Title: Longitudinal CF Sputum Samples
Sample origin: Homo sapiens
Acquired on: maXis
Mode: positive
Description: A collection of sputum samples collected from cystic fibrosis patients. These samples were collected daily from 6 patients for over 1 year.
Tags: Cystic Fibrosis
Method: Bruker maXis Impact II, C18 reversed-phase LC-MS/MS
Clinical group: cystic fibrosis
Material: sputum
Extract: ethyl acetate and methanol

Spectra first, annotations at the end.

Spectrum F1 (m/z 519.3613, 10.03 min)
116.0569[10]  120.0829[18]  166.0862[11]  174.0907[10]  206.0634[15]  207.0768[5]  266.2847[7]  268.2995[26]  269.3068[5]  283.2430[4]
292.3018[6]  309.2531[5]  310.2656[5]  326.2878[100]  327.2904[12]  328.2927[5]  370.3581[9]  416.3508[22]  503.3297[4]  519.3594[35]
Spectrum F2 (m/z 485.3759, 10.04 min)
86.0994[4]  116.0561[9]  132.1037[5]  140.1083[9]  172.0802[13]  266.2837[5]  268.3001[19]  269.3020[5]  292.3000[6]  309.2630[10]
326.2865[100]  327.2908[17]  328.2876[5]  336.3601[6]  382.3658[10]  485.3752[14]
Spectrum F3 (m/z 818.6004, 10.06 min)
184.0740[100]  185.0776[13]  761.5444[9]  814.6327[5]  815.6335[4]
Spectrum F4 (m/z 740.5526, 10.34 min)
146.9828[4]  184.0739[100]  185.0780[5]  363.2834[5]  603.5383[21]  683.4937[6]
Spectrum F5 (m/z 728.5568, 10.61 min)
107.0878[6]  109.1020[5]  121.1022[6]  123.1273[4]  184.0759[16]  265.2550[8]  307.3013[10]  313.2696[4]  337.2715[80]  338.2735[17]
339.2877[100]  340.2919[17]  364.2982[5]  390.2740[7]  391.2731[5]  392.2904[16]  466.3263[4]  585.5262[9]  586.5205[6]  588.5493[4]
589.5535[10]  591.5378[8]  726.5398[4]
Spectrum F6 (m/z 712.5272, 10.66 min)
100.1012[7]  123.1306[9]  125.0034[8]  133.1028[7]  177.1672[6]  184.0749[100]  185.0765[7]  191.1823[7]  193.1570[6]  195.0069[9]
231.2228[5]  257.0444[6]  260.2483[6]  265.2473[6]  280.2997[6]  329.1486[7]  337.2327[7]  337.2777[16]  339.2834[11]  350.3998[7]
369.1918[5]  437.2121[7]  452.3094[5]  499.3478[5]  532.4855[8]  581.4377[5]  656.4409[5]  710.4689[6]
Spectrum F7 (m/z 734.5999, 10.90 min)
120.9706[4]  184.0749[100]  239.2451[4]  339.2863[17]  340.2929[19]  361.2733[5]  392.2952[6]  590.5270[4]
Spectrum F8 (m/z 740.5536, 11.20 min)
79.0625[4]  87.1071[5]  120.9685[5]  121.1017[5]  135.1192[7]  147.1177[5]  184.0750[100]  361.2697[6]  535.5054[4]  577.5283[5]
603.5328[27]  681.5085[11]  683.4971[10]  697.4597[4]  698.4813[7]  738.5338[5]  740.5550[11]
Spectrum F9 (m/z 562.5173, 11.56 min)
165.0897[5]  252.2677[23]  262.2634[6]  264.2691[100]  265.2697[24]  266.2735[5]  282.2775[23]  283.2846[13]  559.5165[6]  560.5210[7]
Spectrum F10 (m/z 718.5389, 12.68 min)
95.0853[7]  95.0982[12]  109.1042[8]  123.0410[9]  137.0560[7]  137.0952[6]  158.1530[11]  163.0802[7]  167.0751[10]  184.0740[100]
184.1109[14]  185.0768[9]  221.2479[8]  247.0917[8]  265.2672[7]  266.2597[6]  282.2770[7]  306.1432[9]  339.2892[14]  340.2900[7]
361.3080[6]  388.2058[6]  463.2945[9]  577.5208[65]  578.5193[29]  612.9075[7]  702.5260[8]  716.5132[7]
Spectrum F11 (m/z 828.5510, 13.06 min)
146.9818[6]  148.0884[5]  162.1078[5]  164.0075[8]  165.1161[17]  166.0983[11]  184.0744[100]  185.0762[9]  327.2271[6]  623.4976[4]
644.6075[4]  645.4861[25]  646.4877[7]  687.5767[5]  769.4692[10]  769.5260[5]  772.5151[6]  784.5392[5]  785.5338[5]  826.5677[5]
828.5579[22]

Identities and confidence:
F1 (519.3613): Ion C30H51N2O3S+, likely [M+H]+ of C30H50N2O3S; structure open. Likely class: Carboxylic acids and derivatives.
Possible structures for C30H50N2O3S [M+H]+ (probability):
CCCCCCCCC=CCCCCCCCCNC(CS)C(=O)NC(Cc1ccccc1)C(=O)O (in silico) 21%
something else 79%
Annotated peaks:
519.3594 C30H51N2O3S+ precursor
503.3297 C29H47N2O3S+ loss of CH4
416.3508 C27H46NO2+
326.2878 C20H40NS+
309.2531 C18H33N2O2+
292.3018 C20H38N+
283.2430 C21H31+
268.2995 C18H38N+
266.2847 C18H36N+
207.0768 C10H11N2O3+
206.0634 C11H12NOS+
174.0907 C11H12NO+
166.0862 C9H12NO2+
F2 (485.3759): Ion C27H53N2O3S+, likely [M+H]+ of C27H52N2O3S; structure open. Likely class: Carboxylic acids and derivatives.
Annotated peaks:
485.3752 C27H53N2O3S+ precursor
326.2865 C20H40NS+
309.2630 C20H37S+
292.3000 C20H38N+
268.3001 C18H38N+
266.2837 C18H36N+
172.0802 C8H14NOS+
140.1083 C8H14NO+
F3 (818.6004): Lipid: PC O-40:7 (C48H84NO7P, [M+H]+).
Annotated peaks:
761.5444 C45H78O7P+ loss of C3H7N
F4 (740.5526): Ion formula C40H80NNaO7P+; adduct and structure open. Likely class: Glycerophospholipids.
Annotated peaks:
603.5383 C39H71O4+
146.9828 C2H5NaO4P+
F5 (728.5568): Lipid PE O-36:3 (C41H78NO7P, [M+H]+); chains and positions are not fixed.
Annotated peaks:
591.5378 C38H71O4+
589.5535 C39H73O3+
588.5493 C35H75NO3P+
586.5205 C38H68NO3+
585.5262 C39H69O3+
392.2904 C20H43NO4P+
339.2877 C21H39O3+
307.3013 C21H39O+
121.1022 C9H13+
109.1020 C8H13+
F6 (712.5272): [M+H]+ of PC O-32:4, C40H74NO7P (rule-based lipid annotation).
Annotated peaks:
337.2777 C24H35N+•
280.2997 C19H38N+
F7 (734.5999): ether phosphatidylcholine; PC O-33:0; C41H84NO7P; [M+H]+. Sum composition; the individual chains are not resolved.
Annotated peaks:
590.5270 C34H73NO4P+
361.2733 C23H37O3+
F8 (740.5536): Lipid: PC O-34:4 (C42H78NO7P, [M+H]+). Only the total of carbons and double bonds is known.
Annotated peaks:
740.5550 C42H79NO7P+ precursor
681.5085 C39H72NO6P+•
603.5328 C39H71O4+
147.1177 C11H15+
121.1017 C9H13+
120.9685 C2H2O4P+
F9 (562.5173): Fragments are those of a ceramide. Mass fits Cer 18:1;O2/18:2, C36H67NO3, as [M+H]+. Double-bond positions are not determined.
Annotated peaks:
264.2691 C18H34N+
252.2677 C17H34N+
F10 (718.5389): Ion formula C39H77NO8P+; adduct and structure open. Likely class: Glycerophospholipids.
Annotated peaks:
577.5208 C37H69O4+
339.2892 C21H39O3+
184.1109 C6H19NO3P+
137.0952 C9H13O+
95.0853 C7H11+
F11 (828.5510): Ion formula C46H80NNaO8P+; adduct and structure open. Likely class: Glycerophospholipids. Another ion of the same compound would help confirm this.
Annotated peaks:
828.5579 C46H80NNaO8P+ precursor
644.6075 C44H79NNa+
165.1161 C10H15NO+•
164.0075 C2H8NNaO4P+
146.9818 C2H5NaO4P+
